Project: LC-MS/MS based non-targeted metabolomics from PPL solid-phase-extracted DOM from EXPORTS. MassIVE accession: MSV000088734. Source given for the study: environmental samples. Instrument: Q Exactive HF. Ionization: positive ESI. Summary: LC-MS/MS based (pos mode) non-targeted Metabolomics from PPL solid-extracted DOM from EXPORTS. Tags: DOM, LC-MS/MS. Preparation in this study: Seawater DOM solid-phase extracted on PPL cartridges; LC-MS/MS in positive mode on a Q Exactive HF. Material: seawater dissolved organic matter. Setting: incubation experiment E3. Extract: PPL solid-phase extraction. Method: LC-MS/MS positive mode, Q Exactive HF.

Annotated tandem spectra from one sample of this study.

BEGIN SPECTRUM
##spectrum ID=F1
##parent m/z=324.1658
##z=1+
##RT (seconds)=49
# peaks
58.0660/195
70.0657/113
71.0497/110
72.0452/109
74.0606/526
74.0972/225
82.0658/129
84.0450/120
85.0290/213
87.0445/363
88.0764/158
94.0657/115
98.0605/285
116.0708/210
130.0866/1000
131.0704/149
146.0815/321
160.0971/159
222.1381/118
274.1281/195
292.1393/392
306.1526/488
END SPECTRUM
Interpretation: C13H26NO8+; most likely C13H25NO8 as [M+H]+. No structure assigned. Class: Organooxygen compounds. Confidence 0.91.
Peak formulas, by exact mass: 292.1393 C12H22NO7+ (CH4O lost); 160.0971 C7H14NO3+; 146.0815 C6H12NO3+; 131.0704 C6H11O3+; 130.0866 C6H12NO2+; 116.0708 C5H10NO2+; 98.0605 C5H8NO+; 94.0657 C6H8N+; 88.0764 C4H10NO+; 87.0445 C4H7O2+; 85.0290 C4H5O2+; 84.0450 C4H6NO+; 82.0658 C5H8N+; 74.0972 C4H12N+; 74.0606 C3H8NO+; 72.0452 C3H6NO+; 71.0497 C4H7O+; 70.0657 C4H8N+; 58.0660 C3H8N+

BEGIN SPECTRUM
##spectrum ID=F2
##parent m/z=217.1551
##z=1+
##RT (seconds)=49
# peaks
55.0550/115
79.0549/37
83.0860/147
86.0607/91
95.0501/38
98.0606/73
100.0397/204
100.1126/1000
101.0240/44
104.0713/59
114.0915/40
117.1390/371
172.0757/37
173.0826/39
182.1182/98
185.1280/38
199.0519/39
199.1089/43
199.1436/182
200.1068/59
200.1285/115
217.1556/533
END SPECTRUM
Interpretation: C10H21N2O3+; most likely C10H20N2O3 as [M+H]+. No structure assigned. Class: Fatty Acyls. Confidence 0.97.
Peak formulas, by exact mass: 217.1556 precursor; 200.1285 C10H18NO3+ (NH3 lost); 182.1182 C10H16NO2+ (H2O + NH3 lost); 117.1390 C6H17N2+; 104.0713 C4H10NO2+; 101.0240 C4H5O3+; 100.1126 C6H14N+; 100.0397 C4H6NO2+; 98.0606 C5H8NO+; 86.0607 C4H8NO+; 83.0860 C6H11+; 55.0550 C4H7+
Possible structures for C10H20N2O3 [M+H]+ (probability): 4-(6-aminohexylamino)-4-oxobutanoic acid, NCCCCCCNC(=O)CCC(=O)O (in silico) 0.17; none of these 0.83

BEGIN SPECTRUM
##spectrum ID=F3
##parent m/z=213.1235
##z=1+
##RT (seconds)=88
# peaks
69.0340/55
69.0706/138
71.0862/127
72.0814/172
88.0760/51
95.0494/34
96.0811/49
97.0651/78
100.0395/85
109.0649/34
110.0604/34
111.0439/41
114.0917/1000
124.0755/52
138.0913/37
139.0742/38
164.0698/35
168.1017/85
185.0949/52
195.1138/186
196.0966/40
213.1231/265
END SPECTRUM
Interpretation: Ion formula C10H17N2O3+; adduct and structure open. Confidence 1.00.
Peak formulas, by exact mass: 213.1231 precursor; 195.1138 C10H15N2O2+ (H2O lost); 168.1017 C9H14NO2+ (CH3NO lost); 124.0755 C7H10NO+ (C3H7NO2 lost); 114.0917 C6H12NO+ (C4H5NO2 lost); 111.0439 C6H7O2+; 100.0395 C4H6NO2+; 97.0651 C6H9O+; 96.0811 C6H10N+; 88.0760 C4H10NO+; 72.0814 C4H10N+; 71.0862 C5H11+; 69.0706 C5H9+; 69.0340 C4H5O+

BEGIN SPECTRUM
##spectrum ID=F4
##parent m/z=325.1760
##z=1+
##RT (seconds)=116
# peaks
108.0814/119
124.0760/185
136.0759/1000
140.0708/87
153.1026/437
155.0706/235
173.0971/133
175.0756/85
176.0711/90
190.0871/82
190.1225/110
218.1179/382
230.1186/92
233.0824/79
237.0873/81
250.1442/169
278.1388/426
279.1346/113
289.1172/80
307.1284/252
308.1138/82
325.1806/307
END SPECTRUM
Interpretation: Ion formula probably C16H25N2O5+. Confidence 0.60.
Peak formulas, by exact mass: 325.1806 precursor; 279.1346 C14H19N2O4+ (C2H6O lost); 278.1388 C15H20NO4+ (CH5NO lost); 250.1442 C14H20NO3+ (C2H5NO2 lost); 237.0873 C11H13N2O4+ (C5H12O lost); 233.0824 C13H13O4+ (C3H12N2O lost); 230.1186 C14H16NO2+ (C2H9NO3 lost); 218.1179 C13H16NO2+; 190.1225 C12H16NO+; 190.0871 C11H12NO2+; 176.0711 C10H10NO2+; 175.0756 C11H11O2+; 173.0971 C12H13O+; 155.0706 C8H11O3+; 153.1026 C8H13N2O+; 140.0708 C7H10NO2+; 136.0759 C8H10NO+; 124.0760 C7H10NO+; 108.0814 C7H10N+

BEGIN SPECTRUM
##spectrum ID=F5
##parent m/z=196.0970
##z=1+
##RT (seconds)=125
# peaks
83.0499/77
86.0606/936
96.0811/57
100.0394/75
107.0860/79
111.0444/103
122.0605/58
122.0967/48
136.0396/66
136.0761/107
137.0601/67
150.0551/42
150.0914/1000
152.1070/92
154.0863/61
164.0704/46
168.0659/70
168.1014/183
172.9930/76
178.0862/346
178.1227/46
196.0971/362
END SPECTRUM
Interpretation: Ion formula C10H14NO3+; adduct and structure open. Confidence 1.00.
Peak formulas, by exact mass: 196.0971 precursor; 178.0862 C10H12NO2+ (H2O lost); 168.0659 C8H10NO3+ (C2H4 lost); 164.0704 C9H10NO2+ (CH4O lost); 154.0863 C8H12NO2+ (C2H2O lost); 152.1070 C9H14NO+ (CO2 lost); 150.0914 C9H12NO+ (CH2O2 lost); 150.0551 C8H8NO2+ (C2H6O lost); 137.0601 C8H9O2+ (C2H5NO lost); 136.0761 C8H10NO+ (C2H4O2 lost); 136.0396 C7H6NO2+ (C3H8O lost); 122.0967 C8H12N+ (C2H2O3 lost); 122.0605 C7H8NO+ (C3H6O2 lost); 111.0444 C6H7O2+ (C4H7NO lost); 107.0860 C8H11+ (C2H3NO3 lost); 100.0394 C4H6NO2+ (C6H8O lost); 96.0811 C6H10N+; 86.0606 C4H8NO+; 83.0499 C5H7O+

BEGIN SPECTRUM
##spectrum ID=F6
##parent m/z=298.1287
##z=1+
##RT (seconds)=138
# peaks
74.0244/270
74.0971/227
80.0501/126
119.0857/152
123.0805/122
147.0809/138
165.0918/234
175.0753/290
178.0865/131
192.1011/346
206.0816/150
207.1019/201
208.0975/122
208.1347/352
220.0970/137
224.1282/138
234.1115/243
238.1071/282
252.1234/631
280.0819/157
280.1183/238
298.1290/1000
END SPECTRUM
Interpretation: C14H20NO6+; most likely C14H19NO6 as [M+H]+. No structure assigned. Class: Carboxylic acids and derivatives. Confidence 0.94.
Peak formulas, by exact mass: 298.1290 precursor; 280.1183 C14H18NO5+ (H2O lost); 252.1234 C13H18NO4+ (CH2O2 lost); 224.1282 C12H18NO3+ (C2H2O3 lost); 220.0970 C12H14NO3+ (C2H6O3 lost); 208.1347 C12H18NO2+ (C2H2O4 lost); 208.0975 C11H14NO3+ (C3H6O3 lost); 207.1019 C12H15O3+ (C2H5NO3 lost); 206.0816 C11H12NO3+ (C3H8O3 lost); 178.0865 C10H12NO2+; 175.0753 C11H11O2+; 165.0918 C10H13O2+; 147.0809 C10H11O+; 123.0805 C8H11O+; 119.0857 C9H11+; 80.0501 C5H6N+; 74.0971 C4H12N+; 74.0244 C2H4NO2+

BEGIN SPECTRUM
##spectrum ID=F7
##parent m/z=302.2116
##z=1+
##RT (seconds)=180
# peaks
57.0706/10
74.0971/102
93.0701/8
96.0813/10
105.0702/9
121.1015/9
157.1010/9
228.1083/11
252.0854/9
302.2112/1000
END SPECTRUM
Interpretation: Ion formula C19H28NO2+; adduct and structure open. Confidence 0.97.
Peak formulas, by exact mass: 302.2112 precursor; 157.1010 C12H13+; 121.1015 C9H13+; 105.0702 C8H9+; 96.0813 C6H10N+; 93.0701 C7H9+; 74.0971 C4H12N+; 57.0706 C4H9+

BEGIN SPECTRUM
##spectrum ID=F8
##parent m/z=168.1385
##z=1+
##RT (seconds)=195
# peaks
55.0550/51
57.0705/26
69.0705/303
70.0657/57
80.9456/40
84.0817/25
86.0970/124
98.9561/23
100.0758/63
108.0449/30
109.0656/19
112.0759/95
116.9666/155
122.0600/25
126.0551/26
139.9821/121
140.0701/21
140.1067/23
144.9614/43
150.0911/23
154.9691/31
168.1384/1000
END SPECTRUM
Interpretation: Ion formula C10H18NO+; adduct and structure open. Confidence 1.00.
Peak formulas, by exact mass: 168.1384 precursor; 140.1067 C8H14NO+ (C2H4 lost); 112.0759 C6H10NO+ (C4H8 lost); 109.0656 C7H9O+ (C3H9N lost); 100.0758 C5H10NO+ (C5H8 lost); 86.0970 C5H12N+ (C5H6O lost); 84.0817 C5H10N+ (C5H8O lost); 70.0657 C4H8N+ (C6H10O lost); 69.0705 C5H9+ (C5H9NO lost); 57.0705 C4H9+; 55.0550 C4H7+

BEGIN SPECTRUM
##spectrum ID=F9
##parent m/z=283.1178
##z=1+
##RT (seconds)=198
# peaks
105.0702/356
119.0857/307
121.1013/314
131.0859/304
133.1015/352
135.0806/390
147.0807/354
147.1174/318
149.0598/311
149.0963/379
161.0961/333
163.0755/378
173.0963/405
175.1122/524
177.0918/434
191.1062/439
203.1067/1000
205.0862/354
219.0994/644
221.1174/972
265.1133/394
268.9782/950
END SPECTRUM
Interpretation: C14H19O6+; most likely C14H18O6 as [M+H]+. No structure assigned. Confidence 0.96.
Peak formulas, by exact mass: 221.1174 C13H17O3+ (CH2O3 lost); 205.0862 C12H13O3+ (C2H6O3 lost); 203.1067 C13H15O2+ (CH4O4 lost); 177.0918 C11H13O2+; 175.1122 C12H15O+; 173.0963 C12H13O+; 163.0755 C10H11O2+; 161.0961 C11H13O+; 149.0963 C10H13O+; 149.0598 C9H9O2+; 147.1174 C11H15+; 147.0807 C10H11O+; 135.0806 C9H11O+; 133.1015 C10H13+; 131.0859 C10H11+; 121.1013 C9H13+; 119.0857 C9H11+; 105.0702 C8H9+

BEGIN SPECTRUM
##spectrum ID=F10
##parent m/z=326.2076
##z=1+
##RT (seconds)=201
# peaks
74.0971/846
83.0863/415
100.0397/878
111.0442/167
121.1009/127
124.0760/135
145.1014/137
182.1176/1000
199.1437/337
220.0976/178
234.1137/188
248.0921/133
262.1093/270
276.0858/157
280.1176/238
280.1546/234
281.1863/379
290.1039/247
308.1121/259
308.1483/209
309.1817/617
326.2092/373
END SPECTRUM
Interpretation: Ion formula C16H28N3O4+; adduct and structure open. Confidence 0.92.
Peak formulas, by exact mass: 326.2092 precursor; 309.1817 C16H25N2O4+ (NH3 lost); 281.1863 C15H25N2O3+ (CH3NO lost); 280.1546 C15H22NO4+ (CH6N2 lost); 234.1137 C13H16NO3+ (C3H12N2O lost); 182.1176 C10H16NO2+; 145.1014 C11H13+; 124.0760 C7H10NO+; 121.1009 C9H13+; 111.0442 C6H7O2+; 100.0397 C4H6NO2+; 83.0863 C6H11+; 74.0971 C4H12N+

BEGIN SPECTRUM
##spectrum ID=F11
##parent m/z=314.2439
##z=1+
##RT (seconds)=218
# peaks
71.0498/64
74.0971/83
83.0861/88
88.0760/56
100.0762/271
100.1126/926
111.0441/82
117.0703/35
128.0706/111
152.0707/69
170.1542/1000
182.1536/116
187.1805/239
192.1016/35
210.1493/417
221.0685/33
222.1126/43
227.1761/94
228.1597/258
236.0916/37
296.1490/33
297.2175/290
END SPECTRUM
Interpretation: C16H32N3O3+; most likely C16H31N3O3 as [M+H]+. No structure assigned. Class: Fatty Acyls. Confidence 0.91.
Peak formulas, by exact mass: 297.2175 C16H29N2O3+ (NH3 lost); 228.1597 C12H22NO3+ (C4H10N2 lost); 227.1761 C12H23N2O2+ (C4H9NO lost); 210.1493 C12H20NO2+; 187.1805 C10H23N2O+; 182.1536 C11H20NO+; 170.1542 C10H20NO+; 152.0707 C8H10NO2+; 128.0706 C6H10NO2+; 111.0441 C6H7O2+; 100.1126 C6H14N+; 100.0762 C5H10NO+; 88.0760 C4H10NO+; 83.0861 C6H11+; 74.0971 C4H12N+; 71.0498 C4H7O+

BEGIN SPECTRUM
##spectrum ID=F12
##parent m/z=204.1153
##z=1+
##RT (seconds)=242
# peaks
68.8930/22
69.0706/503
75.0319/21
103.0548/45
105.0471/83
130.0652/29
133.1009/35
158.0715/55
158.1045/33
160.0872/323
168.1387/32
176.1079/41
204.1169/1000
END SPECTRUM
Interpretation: Ion formula C10H19ClNO+; adduct and structure open. May be an in-source fragment. Confidence 0.97.
Peak formulas, by exact mass: 204.1169 precursor; 168.1387 C10H18NO+ (HCl lost); 105.0471 C5H10Cl+ (C5H9NO lost); 69.0706 C5H9+

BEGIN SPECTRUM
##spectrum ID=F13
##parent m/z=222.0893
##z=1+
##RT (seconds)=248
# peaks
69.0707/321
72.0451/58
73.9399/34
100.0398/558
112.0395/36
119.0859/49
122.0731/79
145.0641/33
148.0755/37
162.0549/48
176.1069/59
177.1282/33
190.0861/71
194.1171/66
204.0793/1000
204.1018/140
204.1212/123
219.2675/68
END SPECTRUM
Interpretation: C9H17ClNO3+; most likely C9H16ClNO3 as [M+H]+. No structure assigned. Class: Fatty Acyls. Confidence 0.91.
Peak formulas, by exact mass: 204.0793 C9H15ClNO2+ (H2O lost); 122.0731 C5H13ClN+; 119.0859 C9H11+; 100.0398 C4H6NO2+; 72.0451 C3H6NO+; 69.0707 C5H9+
Possible structures for C9H16ClNO3 [M+H]+ (probability): O=C(O)CCC(=O)NCCCCCCl (in silico) 0.21; none of these 0.79

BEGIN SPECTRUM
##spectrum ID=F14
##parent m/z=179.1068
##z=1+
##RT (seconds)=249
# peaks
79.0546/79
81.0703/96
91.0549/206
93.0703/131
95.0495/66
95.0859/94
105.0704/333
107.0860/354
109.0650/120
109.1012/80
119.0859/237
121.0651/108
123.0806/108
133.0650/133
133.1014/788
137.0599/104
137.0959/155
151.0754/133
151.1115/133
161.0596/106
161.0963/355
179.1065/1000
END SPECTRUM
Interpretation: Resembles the [M+H-2H2O]+ spectrum of Dihydrojasmonic Acid (CCCCCC1C(=O)CCC1CC(=O)O, m/z 177.1274); the precursor differs by +O -CH2. 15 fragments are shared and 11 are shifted. Ion formula C11H15O2+. The scaffold is a hypothesis.
Peak formulas, by exact mass: 179.1065 precursor; 161.0963 C11H13O+ (H2O lost); 151.1115 C10H15O+ (CO lost); 151.0754 C9H11O2+ (C2H4 lost); 137.0959 C9H13O+ (C2H2O lost); 137.0599 C8H9O2+ (C3H6 lost); 133.1014 C10H13+ (CH2O2 lost); 133.0650 C9H9O+ (C2H6O lost); 123.0806 C8H11O+ (C3H4O lost); 121.0651 C8H9O+ (C3H6O lost); 119.0859 C9H11+ (C2H4O2 lost); 109.1012 C8H13+ (C3H2O2 lost); 109.0650 C7H9O+ (C4H6O lost); 107.0860 C8H11+ (C3H4O2 lost); 105.0704 C8H9+ (C3H6O2 lost); 95.0859 C7H11+ (C4H4O2 lost); 95.0495 C6H7O+ (C5H8O lost); 93.0703 C7H9+ (C4H6O2 lost); 91.0549 C7H7+ (C4H8O2 lost); 81.0703 C6H9+ (C5H6O2 lost); 79.0546 C6H7+

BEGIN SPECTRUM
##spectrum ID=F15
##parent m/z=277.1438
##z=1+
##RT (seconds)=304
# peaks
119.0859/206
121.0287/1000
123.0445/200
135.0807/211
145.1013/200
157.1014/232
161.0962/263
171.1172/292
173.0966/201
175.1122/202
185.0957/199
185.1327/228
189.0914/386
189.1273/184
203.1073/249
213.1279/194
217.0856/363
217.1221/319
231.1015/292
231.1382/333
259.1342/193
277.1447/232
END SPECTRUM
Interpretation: Ion formula C16H21O4+; adduct and structure open. Confidence 1.00.
Peak formulas, by exact mass: 277.1447 precursor; 259.1342 C16H19O3+ (H2O lost); 231.1382 C15H19O2+ (CH2O2 lost); 231.1015 C14H15O3+ (C2H6O lost); 217.1221 C14H17O2+ (C2H4O2 lost); 213.1279 C15H17O+ (CH2O2 + H2O lost); 203.1073 C13H15O2+ (C3H6O2 lost); 189.1273 C13H17O+ (C3H4O3 lost); 189.0914 C12H13O2+ (C4H8O2 lost); 185.1327 C14H17+ (C2H4O4 lost); 185.0957 C13H13O+ (C3H8O3 lost); 175.1122 C12H15O+; 173.0966 C12H13O+; 171.1172 C13H15+; 161.0962 C11H13O+; 157.1014 C12H13+; 145.1013 C11H13+; 135.0807 C9H11O+; 123.0445 C7H7O2+; 121.0287 C7H5O2+; 119.0859 C9H11+

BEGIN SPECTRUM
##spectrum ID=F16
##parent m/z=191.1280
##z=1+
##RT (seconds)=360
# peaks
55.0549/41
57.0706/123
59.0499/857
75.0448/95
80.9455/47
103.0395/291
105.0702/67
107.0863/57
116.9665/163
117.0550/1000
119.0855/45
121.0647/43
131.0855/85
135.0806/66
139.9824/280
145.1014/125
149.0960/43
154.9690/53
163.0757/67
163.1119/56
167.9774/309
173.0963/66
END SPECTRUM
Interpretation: C9H19O4+; most likely C9H18O4 as [M+H]+. No structure assigned. Confidence 0.91.
Peak formulas, by exact mass: 121.0647 C8H9O+ (CH10O3 lost); 119.0855 C9H11+ (H8O4 lost); 117.0550 C5H9O3+ (C4H10O lost); 107.0863 C8H11+ (CH8O4 lost); 105.0702 C8H9+ (CH10O4 lost); 103.0395 C4H7O3+ (C5H12O lost); 75.0448 C3H7O2+; 59.0499 C3H7O+; 57.0706 C4H9+; 55.0549 C4H7+

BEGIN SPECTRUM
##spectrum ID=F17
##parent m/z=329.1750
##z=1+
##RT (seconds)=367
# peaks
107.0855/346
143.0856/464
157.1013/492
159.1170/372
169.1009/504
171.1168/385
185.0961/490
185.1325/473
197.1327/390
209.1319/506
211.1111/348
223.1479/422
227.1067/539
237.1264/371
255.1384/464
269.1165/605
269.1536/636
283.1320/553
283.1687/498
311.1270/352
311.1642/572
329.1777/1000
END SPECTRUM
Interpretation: Ion formula C20H25O4+; adduct and structure open. Confidence 0.99.
Peak formulas, by exact mass: 329.1777 precursor; 269.1536 C18H21O2+ (C2H4O2 lost); 255.1384 C17H19O2+ (C3H6O2 lost); 227.1067 C15H15O2+; 223.1479 C17H19+; 197.1327 C15H17+; 185.1325 C14H17+; 185.0961 C13H13O+; 171.1168 C13H15+; 169.1009 C13H13+; 159.1170 C12H15+; 157.1013 C12H13+; 143.0856 C11H11+; 107.0855 C8H11+

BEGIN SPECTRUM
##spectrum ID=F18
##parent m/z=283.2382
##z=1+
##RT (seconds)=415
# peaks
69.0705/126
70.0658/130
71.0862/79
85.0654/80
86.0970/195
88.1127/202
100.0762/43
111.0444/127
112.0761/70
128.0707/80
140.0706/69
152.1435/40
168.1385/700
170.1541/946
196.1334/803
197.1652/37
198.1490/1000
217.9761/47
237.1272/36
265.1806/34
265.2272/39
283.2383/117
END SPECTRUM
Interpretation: Ion formula C16H31N2O2+; adduct and structure open. Confidence 0.99.
Peak formulas, by exact mass: 283.2383 precursor; 198.1490 C11H20NO2+ (C5H11N lost); 196.1334 C11H18NO2+ (C5H13N lost); 170.1541 C10H20NO+; 168.1385 C10H18NO+; 152.1435 C10H18N+; 140.0706 C7H10NO2+; 128.0707 C6H10NO2+; 112.0761 C6H10NO+; 111.0444 C6H7O2+; 100.0762 C5H10NO+; 88.1127 C5H14N+; 86.0970 C5H12N+; 85.0654 C5H9O+; 71.0862 C5H11+; 70.0658 C4H8N+; 69.0705 C5H9+

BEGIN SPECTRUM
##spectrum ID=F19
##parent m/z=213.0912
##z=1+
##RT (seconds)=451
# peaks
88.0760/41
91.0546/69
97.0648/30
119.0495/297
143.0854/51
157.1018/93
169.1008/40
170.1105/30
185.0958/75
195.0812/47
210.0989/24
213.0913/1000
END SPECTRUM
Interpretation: Ion formula C14H13O2+; adduct and structure open. Confidence 1.00.
Peak formulas, by exact mass: 213.0913 precursor; 195.0812 C14H11O+ (H2O lost); 185.0958 C13H13O+ (CO lost); 169.1008 C13H13+ (CO2 lost); 157.1018 C12H13+ (C2O2 lost); 143.0854 C11H11+ (C3H2O2 lost); 119.0495 C8H7O+ (C6H6O lost); 97.0648 C6H9O+; 91.0546 C7H7+
Possible structures for C14H12O2 [M+H]+ (probability): stilbene-4,4'-diol, Oc1ccc(C=Cc2ccc(O)cc2)cc1 0.23; none of these 0.77

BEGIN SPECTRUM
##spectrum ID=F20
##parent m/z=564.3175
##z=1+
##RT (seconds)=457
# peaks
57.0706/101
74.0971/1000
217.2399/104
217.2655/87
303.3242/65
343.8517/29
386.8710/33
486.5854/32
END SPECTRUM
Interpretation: No annotation.
